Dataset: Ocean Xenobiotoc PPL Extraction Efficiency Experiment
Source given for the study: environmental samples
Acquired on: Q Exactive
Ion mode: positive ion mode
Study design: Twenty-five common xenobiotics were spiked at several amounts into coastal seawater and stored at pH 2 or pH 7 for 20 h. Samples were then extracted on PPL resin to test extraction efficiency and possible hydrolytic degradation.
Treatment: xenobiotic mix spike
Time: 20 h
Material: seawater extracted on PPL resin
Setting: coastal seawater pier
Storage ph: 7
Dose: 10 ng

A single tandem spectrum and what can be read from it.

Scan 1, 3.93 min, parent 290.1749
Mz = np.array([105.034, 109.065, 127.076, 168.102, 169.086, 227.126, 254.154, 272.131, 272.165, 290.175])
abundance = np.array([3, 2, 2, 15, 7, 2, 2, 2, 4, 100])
label = ["C7H5O+", "C7H9O+", "C7H11O2+", "C9H14NO2+", "C9H13O3+", "", "C17H20NO+", "", "C17H22NO2+", "C17H24NO3+ (precursor)"]
Identity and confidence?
The ion is C17H24NO3+. Confidence 0.99.
